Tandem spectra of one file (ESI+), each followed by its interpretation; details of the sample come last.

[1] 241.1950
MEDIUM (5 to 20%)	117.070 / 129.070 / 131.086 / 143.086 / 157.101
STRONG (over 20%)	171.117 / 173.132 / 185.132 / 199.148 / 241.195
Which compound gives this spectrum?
Composition C18H25+; not identified further. RT 6.7 min.
Peak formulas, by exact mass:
117.070 C9H9+ (C9H16 lost)
129.070 C10H9+ (C8H16 lost)
131.086 C10H11+ (C8H14 lost)
143.086 C11H11+ (C7H14 lost)
157.101 C12H13+ (C6H12 lost)
171.117 C13H15+ (C5H10 lost)
173.132 C13H17+ (C5H8 lost)
185.132 C14H17+ (C4H8 lost)
199.148 C15H19+ (C3H6 lost)
241.195 C18H25+ (precursor)

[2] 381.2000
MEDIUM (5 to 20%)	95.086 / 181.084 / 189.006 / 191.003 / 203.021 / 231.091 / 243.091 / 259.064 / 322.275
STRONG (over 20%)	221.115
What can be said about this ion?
No confident match or formula. RT 6.7 min.

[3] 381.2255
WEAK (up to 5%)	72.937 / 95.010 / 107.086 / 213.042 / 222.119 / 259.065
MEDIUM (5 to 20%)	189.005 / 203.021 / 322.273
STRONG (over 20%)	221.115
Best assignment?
No confident match or formula. RT 6.7 min.

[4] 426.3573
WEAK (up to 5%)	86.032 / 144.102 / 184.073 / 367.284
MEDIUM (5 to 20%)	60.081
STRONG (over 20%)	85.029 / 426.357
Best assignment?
[M+H]+ of CAR 18:1, C25H47NO4 (rule-based lipid annotation). RT 6.8 min.
Peak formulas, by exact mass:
60.081 C3H10N+
85.029 C4H5O2+
426.357 C25H48NO4+ (precursor)

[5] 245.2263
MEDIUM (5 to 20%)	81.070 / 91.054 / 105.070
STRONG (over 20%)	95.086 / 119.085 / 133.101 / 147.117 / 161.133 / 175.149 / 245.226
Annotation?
Composition C18H29+; not identified further. RT 6.6 min.
Peak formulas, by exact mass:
81.070 C6H9+ (C12H20 lost)
91.054 C7H7+ (C11H22 lost)
95.086 C7H11+ (C11H18 lost)
105.070 C8H9+ (C10H20 lost)
119.085 C9H11+ (C9H18 lost)
133.101 C10H13+ (C8H16 lost)
147.117 C11H15+ (C7H14 lost)
161.133 C12H17+ (C6H12 lost)
175.149 C13H19+ (C5H10 lost)
245.226 C18H29+ (precursor)

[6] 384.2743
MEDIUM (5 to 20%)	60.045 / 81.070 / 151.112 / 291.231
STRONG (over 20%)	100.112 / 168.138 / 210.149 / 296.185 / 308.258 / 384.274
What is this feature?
Composition C21H38NO5+; not identified further. RT 6.8 min.
Peak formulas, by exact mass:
60.045 C2H6NO+
81.070 C6H9+
100.112 C6H14N+
151.112 C10H15O+
168.138 C10H18NO+
210.149 C12H20NO2+ (C9H18O3 lost)
291.231 C19H31O2+ (C2H7NO3 lost)
296.185 C16H26NO4+ (C5H12O lost)
308.258 C19H34NO2+ (C2H4O3 lost)
384.274 C21H38NO5+ (precursor)

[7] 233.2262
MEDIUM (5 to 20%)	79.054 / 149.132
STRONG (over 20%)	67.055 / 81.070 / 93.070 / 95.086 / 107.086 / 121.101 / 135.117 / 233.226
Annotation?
Composition C17H29+; not identified further. RT 6.8 min.
Peak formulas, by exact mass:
67.055 C5H7+ (C12H22 lost)
79.054 C6H7+ (C11H22 lost)
81.070 C6H9+ (C11H20 lost)
93.070 C7H9+ (C10H20 lost)
95.086 C7H11+ (C10H18 lost)
107.086 C8H11+ (C9H18 lost)
121.101 C9H13+ (C8H16 lost)
135.117 C10H15+ (C7H14 lost)
149.132 C11H17+ (C6H12 lost)
233.226 C17H29+ (precursor)

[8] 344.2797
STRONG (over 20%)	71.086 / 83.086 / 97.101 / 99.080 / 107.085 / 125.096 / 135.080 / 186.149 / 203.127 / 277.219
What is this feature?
Composition C19H38NO4+; not identified further. Likely class: Fatty Acyls. RT 6.7 min.
Peak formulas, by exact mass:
71.086 C5H11+
83.086 C6H11+
97.101 C7H13+
99.080 C6H11O+
107.085 C8H11+
125.096 C8H13O+
135.080 C9H11O+
186.149 C10H20NO2+ (C9H18O2 lost)
203.127 C10H19O4+ (C9H19N lost)

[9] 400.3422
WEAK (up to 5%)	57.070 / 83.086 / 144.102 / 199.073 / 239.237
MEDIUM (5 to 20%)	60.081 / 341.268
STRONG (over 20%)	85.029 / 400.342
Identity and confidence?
Composition C23H46NO4+; not identified further. Likely class: Fatty Acyls. RT 6.6 min.
Peak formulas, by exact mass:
60.081 C3H10N+
85.029 C4H5O2+
341.268 C20H37O4+ (C3H9N lost)
400.342 C23H46NO4+ (precursor)

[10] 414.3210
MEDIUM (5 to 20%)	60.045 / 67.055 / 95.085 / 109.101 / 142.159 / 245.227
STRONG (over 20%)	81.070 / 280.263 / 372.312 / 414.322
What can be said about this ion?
Composition C23H44NO5+; not identified further. RT 6.7 min.
Peak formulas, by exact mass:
60.045 C2H6NO+
67.055 C5H7+
81.070 C6H9+
95.085 C7H11+
109.101 C8H13+
142.159 C9H20N+
280.263 C18H34NO+ (C5H10O4 lost)
372.312 C21H42NO4+ (C2H2O lost)
414.322 C23H44NO5+ (precursor)

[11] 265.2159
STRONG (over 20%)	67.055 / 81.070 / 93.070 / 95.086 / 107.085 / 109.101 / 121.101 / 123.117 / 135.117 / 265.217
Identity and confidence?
Composition C17H29O2+; not identified further. RT 6.7 min.
Peak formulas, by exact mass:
67.055 C5H7+ (C12H22O2 lost)
81.070 C6H9+ (C11H20O2 lost)
93.070 C7H9+ (C10H20O2 lost)
95.086 C7H11+ (C10H18O2 lost)
107.085 C8H11+ (C9H18O2 lost)
109.101 C8H13+ (C9H16O2 lost)
121.101 C9H13+ (C8H16O2 lost)
123.117 C9H15+ (C8H14O2 lost)
135.117 C10H15+ (C7H14O2 lost)
265.217 C17H29O2+ (precursor)

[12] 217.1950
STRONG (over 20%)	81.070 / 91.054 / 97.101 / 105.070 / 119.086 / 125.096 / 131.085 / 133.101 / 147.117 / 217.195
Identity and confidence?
Composition C16H25+; not identified further. RT 6.6 min.
Peak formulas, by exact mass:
81.070 C6H9+ (C10H16 lost)
91.054 C7H7+ (C9H18 lost)
97.101 C7H13+ (C9H12 lost)
105.070 C8H9+ (C8H16 lost)
119.086 C9H11+ (C7H14 lost)
131.085 C10H11+ (C6H14 lost)
133.101 C10H13+ (C6H12 lost)
147.117 C11H15+ (C5H10 lost)
217.195 C16H25+ (precursor)

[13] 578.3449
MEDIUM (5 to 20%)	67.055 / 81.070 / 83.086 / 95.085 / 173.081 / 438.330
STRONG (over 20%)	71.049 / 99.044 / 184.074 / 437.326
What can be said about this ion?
Composition C28H53NO9P+; not identified further. Likely class: Glycerophospholipids. RT 6.7 min.
Peak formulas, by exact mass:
67.055 C5H7+
71.049 C4H7O+
81.070 C6H9+
83.086 C6H11+
95.085 C7H11+
99.044 C5H7O2+
173.081 C8H13O4+
184.074 C5H15NO4P+
437.326 C26H45O5+ (C2H8NO4P lost)

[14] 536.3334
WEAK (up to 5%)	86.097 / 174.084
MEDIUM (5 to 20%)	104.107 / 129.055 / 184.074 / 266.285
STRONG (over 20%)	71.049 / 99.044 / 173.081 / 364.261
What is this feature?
Composition C26H51NO8P+; not identified further. Likely class: Glycerophospholipids. RT 6.7 min.
Peak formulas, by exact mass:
71.049 C4H7O+
99.044 C5H7O2+
104.107 C5H14NO+
129.055 C6H9O3+
173.081 C8H13O4+
184.074 C5H15NO4P+
266.285 C18H36N+
364.261 C18H39NO4P+ (C8H12O4 lost)

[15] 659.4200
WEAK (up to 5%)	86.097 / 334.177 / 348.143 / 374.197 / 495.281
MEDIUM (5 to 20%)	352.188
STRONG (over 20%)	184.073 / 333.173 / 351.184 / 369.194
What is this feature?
No confident match or formula. RT 6.6 min.

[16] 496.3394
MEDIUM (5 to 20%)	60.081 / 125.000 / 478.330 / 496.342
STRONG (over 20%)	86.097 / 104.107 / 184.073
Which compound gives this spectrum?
Fragments are those of a lysophosphatidylcholine. Mass fits LPC 16:0, C24H50NO7P, as [M+H]+. Branching and the place of the chain on the backbone are not determined. RT 6.6 min.
Peak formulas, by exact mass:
60.081 C3H10N+
86.097 C5H12N+
104.107 C5H14NO+
125.000 C2H6O4P+
184.073 C5H15NO4P+
478.330 C24H49NO6P+ (H2O lost)
496.342 C24H51NO7P+ (precursor)

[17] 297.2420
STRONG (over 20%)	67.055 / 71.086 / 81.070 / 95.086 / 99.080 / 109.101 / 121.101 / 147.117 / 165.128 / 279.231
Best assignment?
Composition C18H33O3+; not identified further. RT 6.8 min.
Peak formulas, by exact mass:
67.055 C5H7+
71.086 C5H11+
81.070 C6H9+
95.086 C7H11+
99.080 C6H11O+ (C12H22O2 lost)
109.101 C8H13+ (C10H20O3 lost)
121.101 C9H13+ (C9H20O3 lost)
147.117 C11H15+ (C7H18O3 lost)
165.128 C11H17O+ (C7H16O2 lost)

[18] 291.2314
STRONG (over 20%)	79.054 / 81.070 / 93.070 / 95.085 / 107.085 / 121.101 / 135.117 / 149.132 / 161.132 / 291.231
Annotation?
Composition C19H31O2+; not identified further. Likely class: Fatty Acyls. RT 6.7 min.
Peak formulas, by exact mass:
79.054 C6H7+
81.070 C6H9+
93.070 C7H9+ (C12H22O2 lost)
95.085 C7H11+ (C12H20O2 lost)
107.085 C8H11+ (C11H20O2 lost)
121.101 C9H13+ (C10H18O2 lost)
135.117 C10H15+ (C9H16O2 lost)
149.132 C11H17+ (C8H14O2 lost)
161.132 C12H17+ (C7H14O2 lost)
291.231 C19H31O2+ (precursor)

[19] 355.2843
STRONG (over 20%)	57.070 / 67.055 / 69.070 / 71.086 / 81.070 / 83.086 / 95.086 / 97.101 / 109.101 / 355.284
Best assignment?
Composition C21H39O4+; not identified further. RT 6.7 min.
Peak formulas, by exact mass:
57.070 C4H9+
67.055 C5H7+
69.070 C5H9+
71.086 C5H11+
81.070 C6H9+
83.086 C6H11+
95.086 C7H11+
97.101 C7H13+
109.101 C8H13+
355.284 C21H39O4+ (precursor)

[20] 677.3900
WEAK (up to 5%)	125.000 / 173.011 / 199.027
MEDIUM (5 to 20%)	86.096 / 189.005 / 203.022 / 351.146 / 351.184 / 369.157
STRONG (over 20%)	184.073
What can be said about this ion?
No annotation. RT 6.6 min.

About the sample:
Organism or sample type: Mus musculus
Acquired on: Q Exactive
Extract: methanol-water (1:1)
Method: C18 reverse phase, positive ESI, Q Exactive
Sex: female
Data set: ABX 3D Mouse Plates 17-21
